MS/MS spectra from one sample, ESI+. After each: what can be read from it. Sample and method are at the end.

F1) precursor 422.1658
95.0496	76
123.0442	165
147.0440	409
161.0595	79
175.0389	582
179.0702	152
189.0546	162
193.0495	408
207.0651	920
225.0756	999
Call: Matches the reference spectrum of gardenoside. Formula C17H24O11, ion [M+NH4]+, structure COC(=O)C1=COC(OC2OC(CO)C(O)C(O)C2O)C2C1C=CC2(O)CO. Could also be Feretoside (COC(=O)C1=COC(OC2OC(CO)C(O)C(O)C2O)C2C(CO)=CC(O)C12). Eluted at 2.9 min.
Peak formulas, by exact mass: 95.0496 C6H7O+ | 123.0442 C7H7O2+ | 147.0440 C9H7O2+ | 161.0595 C10H9O2+ | 175.0389 C10H7O3+ | 179.0702 C10H11O3+ | 189.0546 C11H9O3+ | 193.0495 C10H9O4+ | 207.0651 C11H11O4+ | 225.0756 C11H13O5+ (C6H15NO6 lost)

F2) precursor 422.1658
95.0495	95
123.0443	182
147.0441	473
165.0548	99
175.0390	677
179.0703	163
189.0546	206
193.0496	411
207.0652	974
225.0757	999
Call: Level 2: gardenoside | C17H24O11 | [M+NH4]+ | COC(=O)C1=COC(OC2OC(CO)C(O)C(O)C2O)C2C1C=CC2(O)CO Could also be Feretoside (COC(=O)C1=COC(OC2OC(CO)C(O)C(O)C2O)C2C(CO)=CC(O)C12). Compound class: Lipids and lipid-like molecules > Prenol lipids. Eluted at 2.9 min.
Peak formulas, by exact mass: 95.0495 C6H7O+ | 123.0443 C7H7O2+ | 147.0441 C9H7O2+ | 165.0548 C9H9O3+ | 175.0390 C10H7O3+ | 179.0703 C10H11O3+ | 189.0546 C11H9O3+ | 193.0496 C10H9O4+ | 207.0652 C11H11O4+ | 225.0757 C11H13O5+ (C6H15NO6 lost)

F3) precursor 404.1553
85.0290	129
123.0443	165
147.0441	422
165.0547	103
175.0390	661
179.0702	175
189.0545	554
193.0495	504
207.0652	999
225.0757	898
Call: Likely formula C17H22O10 ([M+NH4]+, ion C17H26NO10+). Likely class: Prenol lipids. Eluted at 2.9 min.
Structure candidates for C17H22O10 [M+NH4]+, most likely first: 0.21 COC(=O)C1=COC(OC2OC(CO)C(O)C(O)C2O)C2C(C=O)=CCC12 | 0.13 COC(=O)C1=COC(OC2OC(CO)C(O)C(O)C2O)C2C1C=CC21CO1 (in silico) | 0.66 none of these
Peak formulas, by exact mass: 85.0290 C4H5O2+ | 123.0443 C7H7O2+ | 147.0441 C9H7O2+ | 165.0547 C9H9O3+ | 175.0390 C10H7O3+ | 179.0702 C10H11O3+ | 189.0545 C11H9O3+ | 193.0495 C10H9O4+ | 207.0652 C11H11O4+ (C6H15NO6 lost) | 225.0757 C11H13O5+ (C6H13NO5 lost)

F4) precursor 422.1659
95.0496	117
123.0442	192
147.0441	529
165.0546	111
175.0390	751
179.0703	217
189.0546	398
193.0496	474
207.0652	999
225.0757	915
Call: Level 2: gardenoside | C17H24O11 | [M+NH4]+ | O1C=C(C(=O)OC)C2C=CC(O)(CO)C2C1OC1OC(CO)C(O)C(O)C1O The spectrum does not separate it from Feretoside (COC(=O)C1=COC(OC2OC(CO)C(O)C(O)C2O)C2C(CO)=CC(O)C12). (Lipids and lipid-like molecules > Prenol lipids). Eluted at 2.9 min.
Peak formulas, by exact mass: 95.0496 C6H7O+ | 123.0442 C7H7O2+ | 147.0441 C9H7O2+ | 165.0546 C9H9O3+ | 175.0390 C10H7O3+ | 179.0703 C10H11O3+ | 189.0546 C11H9O3+ | 193.0496 C10H9O4+ | 207.0652 C11H11O4+ | 225.0757 C11H13O5+ (C6H15NO6 lost)

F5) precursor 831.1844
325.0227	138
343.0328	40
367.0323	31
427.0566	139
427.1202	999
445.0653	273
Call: No annotation. Eluted at 2.9 min.

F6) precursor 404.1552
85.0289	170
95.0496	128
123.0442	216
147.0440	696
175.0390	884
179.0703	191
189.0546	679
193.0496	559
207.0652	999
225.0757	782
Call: Likely formula C17H22O10 ([M+NH4]+, ion C17H26NO10+). Likely class: Prenol lipids. Eluted at 3.0 min.
Structure candidates for C17H22O10 [M+NH4]+, most likely first: 0.21 COC(=O)C1=COC(OC2OC(CO)C(O)C(O)C2O)C2C(C=O)=CCC12 | 0.13 COC(=O)C1=COC(OC2OC(CO)C(O)C(O)C2O)C2C1C=CC21CO1 (in silico) | 0.66 none of these
Peak formulas, by exact mass: 85.0289 C4H5O2+ | 95.0496 C6H7O+ | 123.0442 C7H7O2+ | 147.0440 C9H7O2+ | 175.0390 C10H7O3+ | 179.0703 C10H11O3+ | 189.0546 C11H9O3+ | 193.0496 C10H9O4+ | 207.0652 C11H11O4+ (C6H15NO6 lost) | 225.0757 C11H13O5+ (C6H13NO5 lost)

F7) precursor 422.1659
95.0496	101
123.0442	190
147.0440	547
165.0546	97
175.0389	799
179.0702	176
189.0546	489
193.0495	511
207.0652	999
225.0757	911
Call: Level 2: gardenoside | C17H24O11 | [M+NH4]+ | C1(CO)OC(OC2OC=C(C(=O)OC)C3C=CC(O)(CO)C23)C(O)C(O)C1O Alternative with the same formula: Feretoside (COC(=O)C1=COC(OC2OC(CO)C(O)C(O)C2O)C2C(CO)=CC(O)C12). Eluted at 3.0 min.
Peak formulas, by exact mass: 95.0496 C6H7O+ | 123.0442 C7H7O2+ | 147.0440 C9H7O2+ | 165.0546 C9H9O3+ | 175.0389 C10H7O3+ | 179.0702 C10H11O3+ | 189.0546 C11H9O3+ | 193.0495 C10H9O4+ | 207.0652 C11H11O4+ | 225.0757 C11H13O5+ (C6H15NO6 lost)

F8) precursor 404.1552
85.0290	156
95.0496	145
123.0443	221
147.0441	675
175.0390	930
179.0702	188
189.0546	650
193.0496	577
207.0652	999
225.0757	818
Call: Likely formula C17H22O10 ([M+NH4]+, ion C17H26NO10+). Likely class: Prenol lipids. Eluted at 3.0 min.
Structure candidates for C17H22O10 [M+NH4]+, most likely first: 0.21 COC(=O)C1=COC(OC2OC(CO)C(O)C(O)C2O)C2C(C=O)=CCC12 | 0.13 COC(=O)C1=COC(OC2OC(CO)C(O)C(O)C2O)C2C1C=CC21CO1 (in silico) | 0.66 none of these
Peak formulas, by exact mass: 85.0290 C4H5O2+ | 95.0496 C6H7O+ | 123.0443 C7H7O2+ | 147.0441 C9H7O2+ | 175.0390 C10H7O3+ | 179.0702 C10H11O3+ | 189.0546 C11H9O3+ | 193.0496 C10H9O4+ | 207.0652 C11H11O4+ (C6H15NO6 lost) | 225.0757 C11H13O5+ (C6H13NO5 lost)

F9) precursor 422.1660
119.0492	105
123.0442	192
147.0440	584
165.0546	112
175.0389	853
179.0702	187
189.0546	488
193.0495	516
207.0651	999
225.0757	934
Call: Putatively gardenoside (C17H24O11, [M+NH4]+): COC(=O)C1=COC(OC2OC(CO)C(O)C(O)C2O)C2C1C=CC2(O)CO Alternative with the same formula: Feretoside (COC(=O)C1=COC(OC2OC(CO)C(O)C(O)C2O)C2C(CO)=CC(O)C12). Eluted at 3.0 min.
Peak formulas, by exact mass: 123.0442 C7H7O2+ | 147.0440 C9H7O2+ | 165.0546 C9H9O3+ | 175.0389 C10H7O3+ | 179.0702 C10H11O3+ | 189.0546 C11H9O3+ | 193.0495 C10H9O4+ | 207.0651 C11H11O4+ | 225.0757 C11H13O5+ (C6H15NO6 lost)

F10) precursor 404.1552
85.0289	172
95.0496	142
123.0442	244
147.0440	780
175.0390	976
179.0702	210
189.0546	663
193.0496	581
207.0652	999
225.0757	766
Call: Likely formula C17H22O10 ([M+NH4]+, ion C17H26NO10+). Likely class: Prenol lipids. Eluted at 3.0 min.
Structure candidates for C17H22O10 [M+NH4]+, most likely first: 0.21 COC(=O)C1=COC(OC2OC(CO)C(O)C(O)C2O)C2C(C=O)=CCC12 | 0.13 COC(=O)C1=COC(OC2OC(CO)C(O)C(O)C2O)C2C1C=CC21CO1 (in silico) | 0.66 none of these
Peak formulas, by exact mass: 85.0289 C4H5O2+ | 95.0496 C6H7O+ | 123.0442 C7H7O2+ | 147.0440 C9H7O2+ | 175.0390 C10H7O3+ | 179.0702 C10H11O3+ | 189.0546 C11H9O3+ | 193.0496 C10H9O4+ | 207.0652 C11H11O4+ (C6H15NO6 lost) | 225.0757 C11H13O5+ (C6H13NO5 lost)

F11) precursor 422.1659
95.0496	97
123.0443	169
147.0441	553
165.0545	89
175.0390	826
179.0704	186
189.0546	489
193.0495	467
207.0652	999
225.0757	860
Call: Putatively gardenoside (C17H24O11, [M+NH4]+): COC(=O)C1=COC(OC2OC(CO)C(O)C(O)C2O)C2C1C=CC2(O)CO Could also be Feretoside (COC(=O)C1=COC(OC2OC(CO)C(O)C(O)C2O)C2C(CO)=CC(O)C12). Eluted at 3.0 min.
Peak formulas, by exact mass: 95.0496 C6H7O+ | 123.0443 C7H7O2+ | 147.0441 C9H7O2+ | 165.0545 C9H9O3+ | 175.0390 C10H7O3+ | 179.0704 C10H11O3+ | 189.0546 C11H9O3+ | 193.0495 C10H9O4+ | 207.0652 C11H11O4+ | 225.0757 C11H13O5+ (C6H15NO6 lost)

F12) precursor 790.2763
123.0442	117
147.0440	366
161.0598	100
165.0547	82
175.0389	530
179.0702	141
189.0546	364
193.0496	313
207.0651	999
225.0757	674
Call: Likely formula C34H44O20 ([M+NH4]+, ion C34H48NO20+). Eluted at 3.0 min.
Peak formulas, by exact mass: 123.0442 C7H7O2+ | 147.0440 C9H7O2+ | 161.0598 C10H9O2+ | 165.0547 C9H9O3+ | 175.0389 C10H7O3+ | 179.0702 C10H11O3+ | 189.0546 C11H9O3+ | 193.0496 C10H9O4+ | 207.0651 C11H11O4+ | 225.0757 C11H13O5+

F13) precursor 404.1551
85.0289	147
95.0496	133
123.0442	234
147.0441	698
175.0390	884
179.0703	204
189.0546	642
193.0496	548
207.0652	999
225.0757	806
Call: Likely formula C17H22O10 ([M+NH4]+, ion C17H26NO10+). Likely class: Prenol lipids. Eluted at 3.0 min.
Structure candidates for C17H22O10 [M+NH4]+, most likely first: 0.21 COC(=O)C1=COC(OC2OC(CO)C(O)C(O)C2O)C2C(C=O)=CCC12 | 0.13 COC(=O)C1=COC(OC2OC(CO)C(O)C(O)C2O)C2C1C=CC21CO1 (in silico) | 0.66 none of these
Peak formulas, by exact mass: 85.0289 C4H5O2+ | 95.0496 C6H7O+ | 123.0442 C7H7O2+ | 147.0441 C9H7O2+ | 175.0390 C10H7O3+ | 179.0703 C10H11O3+ | 189.0546 C11H9O3+ | 193.0496 C10H9O4+ | 207.0652 C11H11O4+ (C6H15NO6 lost) | 225.0757 C11H13O5+ (C6H13NO5 lost)

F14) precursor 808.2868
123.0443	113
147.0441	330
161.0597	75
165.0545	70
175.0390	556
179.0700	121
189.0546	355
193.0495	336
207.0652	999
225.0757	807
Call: Likely formula C34H46O21 ([M+NH4]+, ion C34H50NO21+). Likely class: Prenol lipids. Eluted at 3.0 min.
Structure candidates for C34H46O21 [M+NH4]+, most likely first: 0.14 COC(=O)C1=COC(OC2OC(COC3C=C(CO)C4C(OC5OC(CO)C(O)C(O)C5O)OC=C(C(=O)OC)C34)C(O)C(O)C2O)C2C1C=CC2(O)CO | 0.86 none of these
Peak formulas, by exact mass: 123.0443 C7H7O2+ | 147.0441 C9H7O2+ | 161.0597 C10H9O2+ | 165.0545 C9H9O3+ | 175.0390 C10H7O3+ | 179.0700 C10H11O3+ | 189.0546 C11H9O3+ | 193.0495 C10H9O4+ | 207.0652 C11H11O4+ | 225.0757 C11H13O5+

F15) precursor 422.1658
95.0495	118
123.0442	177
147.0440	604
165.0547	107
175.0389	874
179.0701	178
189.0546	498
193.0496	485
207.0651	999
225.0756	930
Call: Neutral formula C17H24O11 ([M+NH4]+); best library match gardenoside, SMILES COC(=O)C1=COC(OC2OC(CO)C(O)C(O)C2O)C2C1C=CC2(O)CO. Could also be Feretoside (COC(=O)C1=COC(OC2OC(CO)C(O)C(O)C2O)C2C(CO)=CC(O)C12). Class: Lipids and lipid-like molecules / Prenol lipids. Eluted at 3.0 min.
Peak formulas, by exact mass: 95.0495 C6H7O+ | 123.0442 C7H7O2+ | 147.0440 C9H7O2+ | 165.0547 C9H9O3+ | 175.0389 C10H7O3+ | 179.0701 C10H11O3+ | 189.0546 C11H9O3+ | 193.0496 C10H9O4+ | 207.0651 C11H11O4+ | 225.0756 C11H13O5+ (C6H15NO6 lost)

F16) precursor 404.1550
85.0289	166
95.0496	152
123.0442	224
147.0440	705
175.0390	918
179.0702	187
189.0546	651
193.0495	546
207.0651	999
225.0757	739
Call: Likely formula C17H22O10 ([M+NH4]+, ion C17H26NO10+). Eluted at 3.0 min.
Structure candidates for C17H22O10 [M+NH4]+, most likely first: 0.21 COC(=O)C1=COC(OC2OC(CO)C(O)C(O)C2O)C2C(C=O)=CCC12 | 0.13 COC(=O)C1=COC(OC2OC(CO)C(O)C(O)C2O)C2C1C=CC21CO1 (in silico) | 0.66 none of these
Peak formulas, by exact mass: 85.0289 C4H5O2+ | 95.0496 C6H7O+ | 123.0442 C7H7O2+ | 147.0440 C9H7O2+ | 175.0390 C10H7O3+ | 179.0702 C10H11O3+ | 189.0546 C11H9O3+ | 193.0495 C10H9O4+ | 207.0651 C11H11O4+ (C6H15NO6 lost) | 225.0757 C11H13O5+ (C6H13NO5 lost)

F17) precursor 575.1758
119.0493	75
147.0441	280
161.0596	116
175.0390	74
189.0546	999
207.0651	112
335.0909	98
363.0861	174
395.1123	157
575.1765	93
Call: Ion formula C28H31O13+; adduct and structure open. Likely class: Prenol lipids. Eluted at 3.0 min.
Peak formulas, by exact mass: 119.0493 C8H7O+ | 147.0441 C9H7O2+ | 161.0596 C10H9O2+ | 175.0390 C10H7O3+ | 189.0546 C11H9O3+ | 207.0651 C11H11O4+ | 335.0909 C20H15O5+ | 363.0861 C21H15O6+ | 395.1123 C22H19O7+ (C6H12O6 lost) | 575.1765 C28H31O13+ precursor

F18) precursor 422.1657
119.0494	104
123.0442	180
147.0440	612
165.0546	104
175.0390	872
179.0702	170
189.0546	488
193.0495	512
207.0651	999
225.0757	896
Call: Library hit: gardenoside; C17H24O11; [M+NH4]+; COC(=O)C1=COC(OC2OC(CO)C(O)C(O)C2O)C2C1C=CC2(O)CO. The spectrum does not separate it from Feretoside (COC(=O)C1=COC(OC2OC(CO)C(O)C(O)C2O)C2C(CO)=CC(O)C12). Eluted at 3.1 min.
Peak formulas, by exact mass: 123.0442 C7H7O2+ | 147.0440 C9H7O2+ | 165.0546 C9H9O3+ | 175.0390 C10H7O3+ | 179.0702 C10H11O3+ | 189.0546 C11H9O3+ | 193.0495 C10H9O4+ | 207.0651 C11H11O4+ | 225.0757 C11H13O5+ (C6H15NO6 lost)

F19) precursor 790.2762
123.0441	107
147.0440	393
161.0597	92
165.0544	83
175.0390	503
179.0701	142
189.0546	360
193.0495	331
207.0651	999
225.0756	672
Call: Likely formula C34H44O20 ([M+NH4]+, ion C34H48NO20+). Likely class: Prenol lipids. Eluted at 3.1 min.
Peak formulas, by exact mass: 123.0441 C7H7O2+ | 147.0440 C9H7O2+ | 161.0597 C10H9O2+ | 165.0544 C9H9O3+ | 175.0390 C10H7O3+ | 179.0701 C10H11O3+ | 189.0546 C11H9O3+ | 193.0495 C10H9O4+ | 207.0651 C11H11O4+ | 225.0756 C11H13O5+

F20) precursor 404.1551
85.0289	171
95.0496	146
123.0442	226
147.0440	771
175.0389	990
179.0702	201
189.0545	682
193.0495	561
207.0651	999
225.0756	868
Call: Likely formula C17H22O10 ([M+NH4]+, ion C17H26NO10+). Likely class: Prenol lipids. Eluted at 3.1 min.
Structure candidates for C17H22O10 [M+NH4]+, most likely first: 0.21 COC(=O)C1=COC(OC2OC(CO)C(O)C(O)C2O)C2C(C=O)=CCC12 | 0.13 COC(=O)C1=COC(OC2OC(CO)C(O)C(O)C2O)C2C1C=CC21CO1 (in silico) | 0.66 none of these
Peak formulas, by exact mass: 85.0289 C4H5O2+ | 95.0496 C6H7O+ | 123.0442 C7H7O2+ | 147.0440 C9H7O2+ | 175.0389 C10H7O3+ | 179.0702 C10H11O3+ | 189.0545 C11H9O3+ | 193.0495 C10H9O4+ | 207.0651 C11H11O4+ (C6H15NO6 lost) | 225.0756 C11H13O5+ (C6H13NO5 lost)

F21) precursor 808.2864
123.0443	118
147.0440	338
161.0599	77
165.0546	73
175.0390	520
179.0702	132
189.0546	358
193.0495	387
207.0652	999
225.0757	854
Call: Likely formula C34H46O21 ([M+NH4]+, ion C34H50NO21+). Likely class: Prenol lipids. Eluted at 3.1 min.
Structure candidates for C34H46O21 [M+NH4]+, most likely first: 0.14 COC(=O)C1=COC(OC2OC(COC3C=C(CO)C4C(OC5OC(CO)C(O)C(O)C5O)OC=C(C(=O)OC)C34)C(O)C(O)C2O)C2C1C=CC2(O)CO | 0.86 none of these
Peak formulas, by exact mass: 123.0443 C7H7O2+ | 147.0440 C9H7O2+ | 161.0599 C10H9O2+ | 165.0546 C9H9O3+ | 175.0390 C10H7O3+ | 179.0702 C10H11O3+ | 189.0546 C11H9O3+ | 193.0495 C10H9O4+ | 207.0652 C11H11O4+ | 225.0757 C11H13O5+

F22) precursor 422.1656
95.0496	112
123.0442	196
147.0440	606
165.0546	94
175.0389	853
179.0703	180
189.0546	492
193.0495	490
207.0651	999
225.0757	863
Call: [M+NH4]+ of gardenoside (C17H24O11); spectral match. COC(=O)C1=COC(OC2OC(CO)C(O)C(O)C2O)C2C1C=CC2(O)CO Could also be Feretoside (COC(=O)C1=COC(OC2OC(CO)C(O)C(O)C2O)C2C(CO)=CC(O)C12). Eluted at 3.1 min.
Peak formulas, by exact mass: 95.0496 C6H7O+ | 123.0442 C7H7O2+ | 147.0440 C9H7O2+ | 165.0546 C9H9O3+ | 175.0389 C10H7O3+ | 179.0703 C10H11O3+ | 189.0546 C11H9O3+ | 193.0495 C10H9O4+ | 207.0651 C11H11O4+ | 225.0757 C11H13O5+ (C6H15NO6 lost)

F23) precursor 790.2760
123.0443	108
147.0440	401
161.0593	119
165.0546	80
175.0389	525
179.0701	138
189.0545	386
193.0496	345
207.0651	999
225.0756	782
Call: Likely formula C34H44O20 ([M+NH4]+, ion C34H48NO20+). Likely class: Prenol lipids. Eluted at 3.1 min.
Peak formulas, by exact mass: 123.0443 C7H7O2+ | 147.0440 C9H7O2+ | 161.0593 C10H9O2+ | 165.0546 C9H9O3+ | 175.0389 C10H7O3+ | 179.0701 C10H11O3+ | 189.0545 C11H9O3+ | 193.0496 C10H9O4+ | 207.0651 C11H11O4+ | 225.0756 C11H13O5+

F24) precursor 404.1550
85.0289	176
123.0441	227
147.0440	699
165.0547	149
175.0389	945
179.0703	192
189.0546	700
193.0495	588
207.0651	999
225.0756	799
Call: Likely formula C17H22O10 ([M+NH4]+, ion C17H26NO10+). Likely class: Prenol lipids. Eluted at 3.1 min.
Structure candidates for C17H22O10 [M+NH4]+, most likely first: 0.21 COC(=O)C1=COC(OC2OC(CO)C(O)C(O)C2O)C2C(C=O)=CCC12 | 0.13 COC(=O)C1=COC(OC2OC(CO)C(O)C(O)C2O)C2C1C=CC21CO1 (in silico) | 0.66 none of these
Peak formulas, by exact mass: 85.0289 C4H5O2+ | 123.0441 C7H7O2+ | 147.0440 C9H7O2+ | 165.0547 C9H9O3+ | 175.0389 C10H7O3+ | 179.0703 C10H11O3+ | 189.0546 C11H9O3+ | 193.0495 C10H9O4+ | 207.0651 C11H11O4+ (C6H15NO6 lost) | 225.0756 C11H13O5+ (C6H13NO5 lost)

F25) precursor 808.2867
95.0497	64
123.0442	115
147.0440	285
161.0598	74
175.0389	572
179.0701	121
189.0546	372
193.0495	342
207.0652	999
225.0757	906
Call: Likely formula C34H46O21 ([M+NH4]+, ion C34H50NO21+). Likely class: Prenol lipids. Eluted at 3.1 min.
Structure candidates for C34H46O21 [M+NH4]+, most likely first: 0.14 COC(=O)C1=COC(OC2OC(COC3C=C(CO)C4C(OC5OC(CO)C(O)C(O)C5O)OC=C(C(=O)OC)C34)C(O)C(O)C2O)C2C1C=CC2(O)CO | 0.86 none of these
Peak formulas, by exact mass: 95.0497 C6H7O+ | 123.0442 C7H7O2+ | 147.0440 C9H7O2+ | 161.0598 C10H9O2+ | 175.0389 C10H7O3+ | 179.0701 C10H11O3+ | 189.0546 C11H9O3+ | 193.0495 C10H9O4+ | 207.0652 C11H11O4+ | 225.0757 C11H13O5+

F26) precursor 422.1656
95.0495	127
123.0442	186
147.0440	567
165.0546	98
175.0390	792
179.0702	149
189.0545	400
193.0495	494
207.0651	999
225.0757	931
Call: C17H24O11, seen as [M+NH4]+. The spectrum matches gardenoside, COC(=O)C1=COC(OC2OC(CO)C(O)C(O)C2O)C2C1C=CC2(O)CO (MSI level 2). The isomer Feretoside (COC(=O)C1=COC(OC2OC(CO)C(O)C(O)C2O)C2C(CO)=CC(O)C12) fits about as well. Eluted at 3.1 min.
Peak formulas, by exact mass: 95.0495 C6H7O+ | 123.0442 C7H7O2+ | 147.0440 C9H7O2+ | 165.0546 C9H9O3+ | 175.0390 C10H7O3+ | 179.0702 C10H11O3+ | 189.0545 C11H9O3+ | 193.0495 C10H9O4+ | 207.0651 C11H11O4+ | 225.0757 C11H13O5+ (C6H15NO6 lost)

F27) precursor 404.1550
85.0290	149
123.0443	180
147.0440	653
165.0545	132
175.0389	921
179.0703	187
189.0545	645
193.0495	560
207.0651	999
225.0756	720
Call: Likely formula C17H22O10 ([M+NH4]+, ion C17H26NO10+). Likely class: Prenol lipids. Eluted at 3.1 min.
Structure candidates for C17H22O10 [M+NH4]+, most likely first: 0.21 COC(=O)C1=COC(OC2OC(CO)C(O)C(O)C2O)C2C(C=O)=CCC12 | 0.13 COC(=O)C1=COC(OC2OC(CO)C(O)C(O)C2O)C2C1C=CC21CO1 (in silico) | 0.66 none of these
Peak formulas, by exact mass: 85.0290 C4H5O2+ | 123.0443 C7H7O2+ | 147.0440 C9H7O2+ | 165.0545 C9H9O3+ | 175.0389 C10H7O3+ | 179.0703 C10H11O3+ | 189.0545 C11H9O3+ | 193.0495 C10H9O4+ | 207.0651 C11H11O4+ (C6H15NO6 lost) | 225.0756 C11H13O5+ (C6H13NO5 lost)

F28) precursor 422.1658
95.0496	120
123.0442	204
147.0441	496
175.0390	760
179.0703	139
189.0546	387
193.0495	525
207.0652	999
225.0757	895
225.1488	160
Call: gardenoside, C17H24O11, [M+NH4]+, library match (level 2). SMILES C12C=CC(O)(CO)C1C(OC1OC(CO)C(O)C(O)C1O)OC=C2C(=O)OC Could also be Feretoside (COC(=O)C1=COC(OC2OC(CO)C(O)C(O)C2O)C2C(CO)=CC(O)C12). Belongs to Lipids and lipid-like molecules > Prenol lipids. Eluted at 3.1 min.
Peak formulas, by exact mass: 95.0496 C6H7O+ | 123.0442 C7H7O2+ | 147.0441 C9H7O2+ | 175.0390 C10H7O3+ | 179.0703 C10H11O3+ | 189.0546 C11H9O3+ | 193.0495 C10H9O4+ | 207.0652 C11H11O4+ | 225.0757 C11H13O5+ (C6H15NO6 lost)

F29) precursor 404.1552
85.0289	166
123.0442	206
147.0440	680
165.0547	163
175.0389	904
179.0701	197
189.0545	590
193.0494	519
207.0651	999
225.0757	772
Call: Likely formula C17H22O10 ([M+NH4]+, ion C17H26NO10+). Likely class: Prenol lipids. Eluted at 3.1 min.
Structure candidates for C17H22O10 [M+NH4]+, most likely first: 0.21 COC(=O)C1=COC(OC2OC(CO)C(O)C(O)C2O)C2C(C=O)=CCC12 | 0.13 COC(=O)C1=COC(OC2OC(CO)C(O)C(O)C2O)C2C1C=CC21CO1 (in silico) | 0.66 none of these
Peak formulas, by exact mass: 85.0289 C4H5O2+ | 123.0442 C7H7O2+ | 147.0440 C9H7O2+ | 165.0547 C9H9O3+ | 175.0389 C10H7O3+ | 179.0701 C10H11O3+ | 189.0545 C11H9O3+ | 193.0494 C10H9O4+ | 207.0651 C11H11O4+ (C6H15NO6 lost) | 225.0757 C11H13O5+ (C6H13NO5 lost)

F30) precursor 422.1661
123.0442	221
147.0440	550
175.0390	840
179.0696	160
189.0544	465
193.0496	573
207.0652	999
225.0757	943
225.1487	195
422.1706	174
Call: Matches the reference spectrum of gardenoside. Formula C17H24O11, ion [M+NH4]+, structure COC(=O)C1=COC(OC2OC(CO)C(O)C(O)C2O)C2C1C=CC2(O)CO. Alternative with the same formula: Feretoside (COC(=O)C1=COC(OC2OC(CO)C(O)C(O)C2O)C2C(CO)=CC(O)C12). Eluted at 3.1 min.
Peak formulas, by exact mass: 123.0442 C7H7O2+ | 147.0440 C9H7O2+ | 175.0390 C10H7O3+ | 179.0696 C10H11O3+ | 189.0544 C11H9O3+ | 193.0496 C10H9O4+ | 207.0652 C11H11O4+ | 225.0757 C11H13O5+ (C6H15NO6 lost) | 422.1706 C17H28NO11+ precursor

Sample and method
Species: Gardenia jasminoides
Instrument: Orbitrap Fusion
This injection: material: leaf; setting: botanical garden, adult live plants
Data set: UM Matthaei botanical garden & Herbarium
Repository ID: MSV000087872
